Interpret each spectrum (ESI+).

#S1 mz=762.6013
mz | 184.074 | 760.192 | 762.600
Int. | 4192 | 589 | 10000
assignment | C5H15NO4P+ | - | C42H85NO8P+ precursor
ID: Level 3: PC 34:0 | C42H84NO8P | [M+H]+. Sum composition; the individual chains are not resolved. tR 7.2 min.

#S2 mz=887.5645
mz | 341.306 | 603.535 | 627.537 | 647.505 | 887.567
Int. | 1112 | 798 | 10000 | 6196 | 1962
assignment | C21H41O3+ | C39H71O4+ | C41H71O4+ | - | C47H84O13P+ precursor
ID: Ion C47H84O13P+, likely [M+H]+ of C47H83O13P; structure open. Class: Glycerophospholipids. tR 5.9 min.

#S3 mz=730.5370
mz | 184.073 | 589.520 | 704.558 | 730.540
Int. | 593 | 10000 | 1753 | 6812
assignment | C5H15NO4P+ | C38H69O4+ loss of C2H8NO4P | - | C40H77NO8P+ precursor
ID: Ion formula C40H77NO8P+; adduct and structure open. Class: Glycerophospholipids. tR 6.7 min.

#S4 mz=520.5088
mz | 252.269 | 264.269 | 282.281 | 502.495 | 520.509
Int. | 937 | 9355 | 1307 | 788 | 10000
assignment | C17H34N+ | C18H34N+ | C18H36NO+ | - | C34H66NO2+ precursor
ID: Ion formula C34H66NO2+; adduct and structure open. Class: Sphingolipids. tR 6.8 min.

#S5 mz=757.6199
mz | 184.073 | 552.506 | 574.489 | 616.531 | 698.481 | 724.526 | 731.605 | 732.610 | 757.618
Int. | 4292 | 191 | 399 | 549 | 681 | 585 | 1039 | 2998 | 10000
assignment | C5H15NO4P+ | - | - | - | - | - | C41H84N2O6P+ loss of C2H2 | - | C43H86N2O6P+ precursor
ID: Ion C43H86N2O6P+, likely [M+H]+ of C43H85N2O6P; structure open. Class: Sphingolipids. tR 6.6 min.

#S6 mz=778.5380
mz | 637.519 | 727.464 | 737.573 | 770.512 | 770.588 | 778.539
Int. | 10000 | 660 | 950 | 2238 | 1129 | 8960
assignment | C42H69O4+ loss of C2H8NO4P | - | - | - | - | C44H77NO8P+ precursor
ID: PE 39:6, C44H76NO8P, [M+H]+; phosphatidylethanolamine by its class-specific fragments. tR 6.6 min.

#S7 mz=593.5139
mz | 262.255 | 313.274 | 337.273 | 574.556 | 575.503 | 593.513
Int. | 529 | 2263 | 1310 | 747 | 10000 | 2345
assignment | - | C19H37O3+ | C21H37O3+ | - | C37H67O4+ loss of H2O | C37H69O5+ precursor
ID: Ion formula C37H69O5+; adduct and structure open. Class: Glycerolipids. tR 7.6 min.

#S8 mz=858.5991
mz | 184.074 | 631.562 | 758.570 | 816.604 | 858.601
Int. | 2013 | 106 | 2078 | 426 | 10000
assignment | C5H15NO4P+ | - | - | C49H85O7P+• | C50H85NO8P+ precursor
ID: Fragments are those of a phosphatidylcholine. Mass fits PC 42:8, C50H84NO8P, as [M+H]+. tR 6.3 min.

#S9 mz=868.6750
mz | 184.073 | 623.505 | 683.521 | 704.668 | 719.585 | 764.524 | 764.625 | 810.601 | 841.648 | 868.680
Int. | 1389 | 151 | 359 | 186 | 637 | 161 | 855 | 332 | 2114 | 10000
assignment | C5H15NO4P+ | - | - | - | - | - | - | C46H85NO8P+ loss of C4H10 | - | C50H95NO8P+ precursor
ID: phosphatidylcholine; PC 42:3; C50H94NO8P; [M+H]+. tR 8.1 min.

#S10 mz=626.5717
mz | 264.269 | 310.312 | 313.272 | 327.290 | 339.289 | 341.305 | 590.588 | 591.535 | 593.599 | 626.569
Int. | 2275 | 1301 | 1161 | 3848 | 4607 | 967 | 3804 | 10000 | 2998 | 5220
assignment | C18H34N+ | C20H40NO+ | - | C20H39O3+ | C21H39O3+ | C21H41O3+ | - | C38H71O4+ loss of H2O + NH3 | - | C38H76NO5+ precursor
ID: Ion formula C38H76NO5+; adduct and structure open. Class: Glycerolipids. tR 8.2 min.

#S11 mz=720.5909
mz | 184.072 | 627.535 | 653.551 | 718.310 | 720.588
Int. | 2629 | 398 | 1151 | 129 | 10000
assignment | C9H12O4+• | - | - | - | C40H83NO7P+ precursor
ID: Lipid: PC O-32:0 (C40H82NO7P, [M+H]+). Sum composition; the individual chains are not resolved. tR 7.0 min.

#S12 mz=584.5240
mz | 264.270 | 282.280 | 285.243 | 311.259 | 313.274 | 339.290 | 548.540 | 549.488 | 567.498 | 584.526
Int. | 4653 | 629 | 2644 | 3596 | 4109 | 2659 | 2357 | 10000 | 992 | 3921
assignment | C18H34N+ | C18H36NO+ | C17H33O3+ | C19H35O3+ | C19H37O3+ | C21H39O3+ | - | C35H65O4+ loss of H2O + NH3 | C35H67O5+ loss of NH3 | C35H70NO5+ precursor
ID: Ion formula C35H70NO5+; adduct and structure open. Class: Glycerolipids. tR 7.4 min.

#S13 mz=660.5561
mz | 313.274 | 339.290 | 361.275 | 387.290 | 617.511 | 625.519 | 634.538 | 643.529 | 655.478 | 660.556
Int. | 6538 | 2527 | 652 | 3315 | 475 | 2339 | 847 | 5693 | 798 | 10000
assignment | C19H37O3+ | C21H39O3+ | C23H37O3+ | C25H39O3+ | C39H69O5+ loss of C2H5N | C41H69O4+ loss of H2O + NH3 | C39H72NO5+ loss of C2H2 | C41H71O5+ loss of NH3 | - | C41H74NO5+ precursor
ID: Level 3: DG 38:5 | C41H70O5 | [M+NH4]+. tR 7.5 min.

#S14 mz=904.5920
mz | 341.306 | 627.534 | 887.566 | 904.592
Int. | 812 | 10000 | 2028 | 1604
assignment | C21H41O3+ | C41H71O4+ | C47H84O13P+ loss of NH3 | C47H87NO13P+ precursor
ID: [M+NH4]+ of PI 38:4, C47H83O13P (rule-based lipid annotation). tR 5.8 min.

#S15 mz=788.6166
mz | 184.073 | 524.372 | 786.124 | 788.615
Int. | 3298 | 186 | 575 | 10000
assignment | C5H15NO4P+ | C26H55NO7P+ | - | C44H87NO8P+ precursor
ID: phosphatidylcholine; PC 36:1; C44H86NO8P; [M+H]+. tR 7.3 min.

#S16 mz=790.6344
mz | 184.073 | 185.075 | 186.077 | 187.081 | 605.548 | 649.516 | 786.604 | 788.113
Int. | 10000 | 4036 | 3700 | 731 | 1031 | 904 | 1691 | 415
assignment | C5H15NO4P+ | - | C8H12NO4+ | - | C39H73O4+ loss of C5H16NO4P | C36H74O7P+ loss of C8H15NO | - | -
ID: Fragments are those of a phosphatidylcholine. Mass fits PC 36:0, C44H88NO8P, as [M+H]+. tR 6.8 min.

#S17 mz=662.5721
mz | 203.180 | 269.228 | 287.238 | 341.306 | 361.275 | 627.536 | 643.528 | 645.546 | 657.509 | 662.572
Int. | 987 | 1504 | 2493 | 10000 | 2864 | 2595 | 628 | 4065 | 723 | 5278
assignment | C15H23+ | C20H29+ | C20H31O+ | C21H41O3+ | C23H37O3+ | C41H71O4+ loss of H2O + NH3 | - | C41H73O5+ loss of NH3 | - | C41H76NO5+ precursor
ID: Level 3: DG 18:0_20:4 | C41H72O5 | [M+NH4]+. tR 8.0 min.

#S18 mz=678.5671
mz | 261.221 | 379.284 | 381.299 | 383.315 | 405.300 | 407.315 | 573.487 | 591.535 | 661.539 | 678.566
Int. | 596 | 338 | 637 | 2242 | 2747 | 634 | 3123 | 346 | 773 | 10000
assignment | C18H29O+ | C23H39O4+ | C23H41O4+ | C23H43O4+ | C25H41O4+ | C25H43O4+ | C37H65O4+ loss of C4H11NO2 | C38H71O4+ loss of C3H5NO2 | C41H73O6+ loss of NH3 | C41H76NO6+ precursor
ID: Ion C41H76NO6+, likely [M+NH4]+ of C41H72O6; structure open. Class: Glycerolipids. tR 8.2 min.

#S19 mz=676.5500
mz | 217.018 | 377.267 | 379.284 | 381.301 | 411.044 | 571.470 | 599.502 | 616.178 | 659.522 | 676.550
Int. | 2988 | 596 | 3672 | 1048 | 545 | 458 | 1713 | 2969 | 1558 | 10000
assignment | - | C23H37O4+ | C23H39O4+ | C23H41O4+ | - | C37H63O4+ loss of C4H11NO2 | C39H67O4+ loss of C2H7NO2 | - | C41H71O6+ loss of NH3 | C41H74NO6+ precursor
ID: Ion C41H74NO6+, likely [M+NH4]+ of C41H70O6; structure open. Class: Glycerolipids. tR 7.7 min.

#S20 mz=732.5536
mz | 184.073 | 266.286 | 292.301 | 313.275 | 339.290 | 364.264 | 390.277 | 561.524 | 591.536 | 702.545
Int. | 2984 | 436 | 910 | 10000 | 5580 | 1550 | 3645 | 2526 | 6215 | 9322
assignment | C5H15NO4P+ | - | C20H38N+ | C19H37O3+ | C21H39O3+ | C25H34NO+ | C20H41NO4P+ | C37H69O3+ loss of C3H10NO5P | C38H71O4+ loss of C2H8NO4P | C39H77NO7P+ loss of CH2O
ID: Ion formula C40H79NO8P+; adduct and structure open. Class: Glycerophospholipids. tR 7.1 min.

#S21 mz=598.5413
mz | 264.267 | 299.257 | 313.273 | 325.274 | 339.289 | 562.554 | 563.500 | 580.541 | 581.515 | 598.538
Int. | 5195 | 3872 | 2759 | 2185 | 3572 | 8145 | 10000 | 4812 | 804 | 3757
assignment | - | C18H35O3+ | C19H37O3+ | C20H37O3+ | C21H39O3+ | - | - | - | C36H69O5+ loss of NH3 | C36H72NO5+ precursor
ID: [M+NH4]+ of DG 33:1, C36H68O5 (rule-based lipid annotation). tR 7.7 min.

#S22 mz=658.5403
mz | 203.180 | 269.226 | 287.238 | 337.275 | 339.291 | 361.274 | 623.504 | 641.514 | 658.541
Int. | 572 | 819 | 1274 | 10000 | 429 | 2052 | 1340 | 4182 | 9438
assignment | C15H23+ | C20H29+ | C20H31O+ | C21H37O3+ | C21H39O3+ | C23H37O3+ | C41H67O4+ loss of H2O + NH3 | C41H69O5+ loss of NH3 | C41H72NO5+ precursor
ID: Head-group and chain ions give diacylglycerol: DG 18:2_20:4, C41H68O5, [M+NH4]+. tR 7.2 min.

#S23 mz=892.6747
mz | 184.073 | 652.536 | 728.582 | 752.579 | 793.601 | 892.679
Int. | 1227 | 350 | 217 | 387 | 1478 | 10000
assignment | C5H15NO4P+ | - | - | - | C46H84NO7P+• | C52H95NO8P+ precursor
ID: Fragments are those of a phosphatidylcholine. Mass fits PC 44:5, C52H94NO8P, as [M+H]+. Sum composition; the individual chains are not resolved. tR 8.1 min.

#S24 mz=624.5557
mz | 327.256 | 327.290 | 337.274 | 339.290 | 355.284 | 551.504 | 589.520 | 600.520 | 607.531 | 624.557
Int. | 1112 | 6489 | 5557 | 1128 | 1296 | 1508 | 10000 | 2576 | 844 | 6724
assignment | C22H33NO+• | C20H39O3+ | C21H37O3+ | C21H39O3+ | C21H39O4+ | C35H67O4+ loss of C3H7NO | C38H69O4+ loss of H2O + NH3 | - | C38H71O5+ loss of NH3 | C38H74NO5+ precursor
ID: Level 3: DG 17:0_18:2 | C38H70O5 | [M+NH4]+. tR 7.8 min.

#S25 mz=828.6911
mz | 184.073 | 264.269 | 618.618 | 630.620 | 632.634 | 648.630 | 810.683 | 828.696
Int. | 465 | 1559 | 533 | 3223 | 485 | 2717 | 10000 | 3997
assignment | - | C18H34N+ | C41H80NO2+ | C42H80NO2+ loss of C6H14O7 | C42H82NO2+ loss of C6H12O7 | C42H82NO3+ loss of C6H12O6 | C48H92NO8+ loss of H2O | C48H94NO9+ precursor
ID: Ion C48H94NO9+, likely [M+H]+ of C48H93NO9; structure open. Class: Sphingolipids. tR 8.2 min.

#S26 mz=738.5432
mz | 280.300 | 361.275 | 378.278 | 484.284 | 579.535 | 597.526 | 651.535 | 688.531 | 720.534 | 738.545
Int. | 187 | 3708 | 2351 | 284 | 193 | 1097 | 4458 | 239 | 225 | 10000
assignment | C19H38N+ | C23H37O3+ | - | C25H43NO6P+ | C37H71O4+ loss of C5H6NO3P | C40H69O3+ loss of C2H8NO4P | - | C38H75NO7P+ loss of C4H2 | C42H75NO6P+ loss of H2O | C42H77NO7P+ precursor
ID: Ion formula C42H77NO7P+; adduct and structure open. Class: Glycerophospholipids. tR 6.9 min.

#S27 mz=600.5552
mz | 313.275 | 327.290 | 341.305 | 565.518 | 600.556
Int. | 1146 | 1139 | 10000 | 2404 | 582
assignment | C19H37O3+ | C20H39O3+ | C21H41O3+ | C36H69O4+ loss of H2O + NH3 | C36H74NO5+ precursor
ID: Ion C36H74NO5+, likely [M+NH4]+ of C36H70O5; structure open. Class: Glycerolipids. tR 8.1 min.

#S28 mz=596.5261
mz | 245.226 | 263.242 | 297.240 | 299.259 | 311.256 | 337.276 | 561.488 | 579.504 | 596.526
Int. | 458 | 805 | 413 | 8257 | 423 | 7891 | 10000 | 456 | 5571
assignment | C18H29+ | - | - | C18H35O3+ | - | C21H37O3+ | C36H65O4+ loss of H2O + NH3 | - | C36H70NO5+ precursor
ID: Head-group and chain ions give diacylglycerol: DG 15:0_18:2, C36H66O5, [M+NH4]+. tR 7.3 min.

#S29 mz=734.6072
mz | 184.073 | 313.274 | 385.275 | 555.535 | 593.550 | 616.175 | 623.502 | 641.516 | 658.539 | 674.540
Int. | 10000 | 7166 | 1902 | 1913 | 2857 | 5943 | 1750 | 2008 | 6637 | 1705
assignment | C5H15NO4P+ | C19H37O3+ | C25H37O3+ | C35H71O4+ loss of C6H14NO3P | C38H73O4+ loss of C3H12NO3P | - | C34H72O7P+ loss of C7H13N | - | - | -
ID: Lipid: PC O-33:0 (C41H84NO7P, [M+H]+). tR 7.4 min.

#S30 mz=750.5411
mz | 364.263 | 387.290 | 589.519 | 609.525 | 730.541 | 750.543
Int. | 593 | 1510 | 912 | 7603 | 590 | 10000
assignment | - | C25H39O3+ | C38H69O4+ loss of C5H8NO3P | C41H69O3+ loss of C2H8NO4P | - | C43H77NO7P+ precursor
ID: Ion formula C43H77NO7P+; adduct and structure open. Class: Glycerophospholipids. tR 6.7 min.

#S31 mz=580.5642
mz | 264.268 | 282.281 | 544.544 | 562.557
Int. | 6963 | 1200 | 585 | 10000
assignment | C18H34N+ | - | C37H70NO+ loss of 2 H2O | C37H72NO2+ loss of H2O
ID: Head-group and chain ions give ceramide: Cer 18:1;O2/19:0, C37H73NO3, [M+H]+. tR 7.7 min.

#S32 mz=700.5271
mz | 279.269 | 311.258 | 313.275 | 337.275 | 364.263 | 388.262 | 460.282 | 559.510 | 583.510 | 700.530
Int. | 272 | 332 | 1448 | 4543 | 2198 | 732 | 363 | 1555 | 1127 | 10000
assignment | C19H35O+ | C19H35O3+ | C19H37O3+ | C21H37O3+ | - | C20H39NO4P+ | C23H43NO6P+ | C37H67O3+ loss of C2H8NO4P | - | C39H75NO7P+ precursor
ID: Ion formula C39H75NO7P+; adduct and structure open. Class: Glycerophospholipids. tR 6.7 min.

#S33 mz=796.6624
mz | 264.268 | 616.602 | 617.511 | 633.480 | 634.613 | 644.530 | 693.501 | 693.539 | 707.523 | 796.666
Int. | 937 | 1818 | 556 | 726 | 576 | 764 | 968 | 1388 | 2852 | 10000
assignment | C18H34N+ | C41H78NO2+ loss of C6H12O6 | - | - | C41H80NO3+ loss of C6H10O5 | - | - | - | - | C47H90NO8+ precursor
ID: [M+H]+ of HexCer 18:1;O2/23:1, C47H89NO8 (rule-based lipid annotation). tR 8.0 min.

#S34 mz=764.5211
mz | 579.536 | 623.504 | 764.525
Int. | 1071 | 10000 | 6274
assignment | C37H71O4+ loss of C6H4NO4P | C41H67O4+ loss of C2H8NO4P | C43H75NO8P+ precursor
ID: Ion formula C43H75NO8P+; adduct and structure open. Class: Glycerophospholipids. tR 6.3 min.

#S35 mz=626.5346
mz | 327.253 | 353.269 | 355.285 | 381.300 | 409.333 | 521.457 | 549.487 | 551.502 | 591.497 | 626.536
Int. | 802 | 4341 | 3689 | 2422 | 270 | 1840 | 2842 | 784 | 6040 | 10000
assignment | C19H35O4+ | C21H37O4+ | C21H39O4+ | C23H41O4+ | C25H45O4+ | C33H61O4+ loss of C4H11NO2 | C35H65O4+ loss of C2H7NO2 | C35H67O4+ loss of C2H5NO2 | C37H67O5+ loss of H2O + NH3 | C37H72NO6+ precursor
ID: Ion formula C37H72NO6+; adduct and structure open. Class: Glycerolipids. tR 7.9 min.

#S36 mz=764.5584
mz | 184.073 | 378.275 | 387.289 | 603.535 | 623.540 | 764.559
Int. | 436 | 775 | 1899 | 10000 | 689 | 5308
assignment | C5H15NO4P+ | - | C25H39O3+ | C39H71O4+ loss of C5H8NO3P | C42H71O3+ loss of C2H8NO4P | C44H79NO7P+ precursor
ID: Ion formula C44H79NO7P+; adduct and structure open. Class: Glycerophospholipids. tR 7.0 min.

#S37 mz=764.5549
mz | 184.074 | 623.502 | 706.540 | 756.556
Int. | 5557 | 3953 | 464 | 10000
assignment | C5H15NO4P+ | - | - | -
ID: [M+H]+ of PC O-36:6, C44H78NO7P (rule-based lipid annotation). Only the total of carbons and double bonds is known. tR 5.9 min.

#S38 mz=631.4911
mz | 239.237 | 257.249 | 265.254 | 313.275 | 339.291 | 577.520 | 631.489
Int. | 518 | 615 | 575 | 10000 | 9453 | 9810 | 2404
assignment | C16H31O+ | - | C18H33O+ | C19H37O3+ | C21H39O3+ | - | C37H68NaO6+ precursor
ID: Best ion formula, uncertain: C37H68NaO6+. tR 7.9 min.

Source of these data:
Source: Rattus norvegicus
Study design: Rats received bilateral rotator cuff tears of the supraspinatus muscle. Muscle lipidomes were profiled at 0, 10, 30 and 60 days after surgery to follow changes over time.
Preparation in this study: Lipid extraction from supraspinatus muscle.
Run details: time: 60 days after surgery; health: rotator cuff tear; material: supraspinatus muscle; setting: right shoulder
Data set: Metabolomics Workbench ST000666 - GNPS - Rat Rotator Cuff Lipidomics
MassIVE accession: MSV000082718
